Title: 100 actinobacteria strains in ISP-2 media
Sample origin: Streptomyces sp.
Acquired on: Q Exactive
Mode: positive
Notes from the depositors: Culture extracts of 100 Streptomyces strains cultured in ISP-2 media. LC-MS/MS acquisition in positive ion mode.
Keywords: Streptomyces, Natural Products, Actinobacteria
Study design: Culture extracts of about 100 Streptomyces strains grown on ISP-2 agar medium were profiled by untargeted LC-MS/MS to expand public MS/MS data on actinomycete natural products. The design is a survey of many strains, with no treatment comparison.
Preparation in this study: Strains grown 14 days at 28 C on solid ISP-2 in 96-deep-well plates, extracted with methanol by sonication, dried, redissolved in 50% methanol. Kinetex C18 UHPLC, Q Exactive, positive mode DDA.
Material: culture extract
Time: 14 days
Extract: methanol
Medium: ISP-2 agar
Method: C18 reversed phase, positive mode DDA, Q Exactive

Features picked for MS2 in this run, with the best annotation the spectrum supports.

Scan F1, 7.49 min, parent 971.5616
134.0964,999 [C9H12N+] 372.2281,595 [C21H30N3O3+] 277.1548,321 [C15H21N2O3+] 211.1443,228 [C11H19N2O2+] 386.2072,193 273.1234,138 [C15H17N2O3+] 183.1495,114 [C10H19N2O+] 662.3552,109 485.2754,87 422.2444,81 [C25H32N3O3+] 402.2032,80 761.4224,80 373.2314,53 123.0803,50 [C8H11O+]
Identity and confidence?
Ion C52H75N8O10+, likely [M+H]+ of C52H74N8O10; structure open.

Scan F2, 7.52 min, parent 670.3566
670.3560,999 [C35H53NNaO10+ precursor] 469.2560,250 512.2980,135 626.3669,122 [C34H53NNaO8+ (CO2 lost)] 542.3087,92 443.2769,89 582.3770,62 439.2464,53 494.2878,42 470.2598,37 353.2453,37 [C22H34NaO2+] 524.2983,36 [C29H43NNaO6+] 383.2555,34 [C23H36NaO3+] 123.0804,33 [C8H11O+]
Which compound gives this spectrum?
Ion C35H53NNaO10+, likely [M+Na]+ of C35H53NO10; structure open.

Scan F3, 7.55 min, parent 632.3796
170.0447,999 [C7H8NO4+] 187.1481,683 [C14H19+] 144.0291,655 [C5H6NO4+] 173.1325,616 [C13H17+] 161.1326,610 [C12H17+] 186.0397,593 [C7H8NO5+] 123.0803,496 [C8H11O+] 119.0856,474 [C9H11+] 187.1117,439 [C13H15O+] 149.0963,415 [C10H13O+] 161.0962,415 [C11H13O+] 107.0855,407 [C8H11+] 121.1012,400 [C9H13+] 109.1013,380 [C8H13+]
Annotation?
The ion is C35H54NO9+.

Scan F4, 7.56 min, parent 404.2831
340.2847,999 [C20H38NO3+ (CH4OS lost)] 166.0533,968 [C5H12NO3S+] 341.2880,125 149.0268,102 [C5H9O3S+] 294.2791,48 [C19H36NO+] 167.0569,34 123.0803,28 131.0164,23 404.2862,23 [C21H42NO4S+ precursor] 148.0427,21
Best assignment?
Ion C21H42NO4S+, likely [M+H]+ of C21H41NO4S; structure open.
Candidates for C21H41NO4S [M+H]+, with the chance of each: 2-(hexadecanoylamino)-4-methylsulfinylbutanoic acid, CCCCCCCCCCCCCCCC(=O)NC(CCS(C)=O)C(=O)O (in silico), p=14%; other, p=86%

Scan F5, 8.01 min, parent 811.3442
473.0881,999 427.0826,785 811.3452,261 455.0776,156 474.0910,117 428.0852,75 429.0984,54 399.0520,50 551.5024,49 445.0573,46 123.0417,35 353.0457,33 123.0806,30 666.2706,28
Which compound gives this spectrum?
No annotation.

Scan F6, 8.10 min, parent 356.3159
356.3159,999 [C21H42NO3+ precursor] 116.0706,281 [C5H10NO2+] 296.2949,264 [C19H38NO+ (C2H4O2 lost)] 240.2687,239 [C16H34N+] 338.3055,65 [C21H40NO2+ (H2O lost)] 117.0546,47 [C5H9O3+] 118.0863,34 [C5H12NO2+] 100.0757,30 [C5H10NO+] 297.2985,30 278.2834,27 [C19H36N+ (C2H6O3 lost)] 209.0788,20 328.3215,20 [C20H42NO2+ (CO lost)] 109.1011,16 [C8H13+] 321.2793,15 [C21H37O2+ (H2O + NH3 lost)]
Annotation?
Best ion formula, uncertain: C21H42NO3+.

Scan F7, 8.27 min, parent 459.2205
123.0416,999 [C5H8NaO2+] 255.1204,953 [C11H20NaO5+] 137.0572,840 [C6H10NaO2+] 269.1360,810 [C12H22NaO5+] 329.1571,643 [C14H26NaO7+] 183.0628,527 [C7H12NaO4+] 181.0835,430 [C8H14NaO3+] 197.0783,389 [C8H14NaO4+] 123.0804,256 [C8H11O+] 459.2218,231 [C20H36NaO10+ precursor] 195.0992,214 [C9H16NaO3+] 109.1012,209 [C8H13+] 113.0596,192 [C6H9O2+] 237.1100,190 [C11H18NaO4+]
Which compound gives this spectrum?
The ion is C20H36NaO10+. Another ion of the same compound would help confirm this.

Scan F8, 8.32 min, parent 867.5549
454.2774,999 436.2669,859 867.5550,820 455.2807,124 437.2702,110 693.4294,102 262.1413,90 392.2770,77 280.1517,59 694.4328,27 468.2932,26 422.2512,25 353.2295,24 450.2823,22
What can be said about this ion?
Not annotated.

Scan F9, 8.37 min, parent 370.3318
132.1019,999 [C6H14NO2+] 370.3313,104 [C22H44NO3+ precursor] 123.0417,78 255.1203,49 329.1559,43 181.0834,41 109.1012,34 137.0572,33 123.0804,32 183.0629,30 209.0784,25 195.0992,24 238.1131,23 324.3265,21
Best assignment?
Ion C22H44NO3+, likely [M+H]+ of C22H43NO3; structure open. Likely class: Carboxylic acids and derivatives.

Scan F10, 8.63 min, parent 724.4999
251.1642,999 [C15H23O3+] 447.3107,572 [C27H43O5+] 185.1173,324 [C10H17O3+] 657.4366,264 [C39H61O8+ (CH9NO2 lost)] 239.1643,227 [C14H23O3+] 335.2220,142 [C20H31O4+] 393.2632,124 [C23H37O5+] 433.2951,120 [C26H41O5+] 419.2788,107 [C25H39O5+] 375.2532,102 [C23H35O4+] 448.3136,95 237.1486,83 [C14H21O3+] 675.4462,81 [C39H63O9+ (CH7NO lost)] 252.1675,73
What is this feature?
Ion C40H70NO10+, likely [M+NH4]+ of C40H66O10; structure open.
Candidates for C40H66O10 [M+NH4]+, with the chance of each: COC1CC(CC2CCC(C)C(C(C)C(=O)O)O2)OC2(OC(C)(C3CCC(C)(C4OC(C5OC(C=O)C(C)CC5C)CC4C)O3)CC2C)C1C, p=7%; COC(=O)C(C)C1OC(CC2CC(OC)C(C)C3(O2)OC(C)(C2CCC(C)(C4OC(C5OC(=O)C(C)CC5C)CC4C)O2)CC3C)CCC1C (in silico), p=4%; other, p=89%
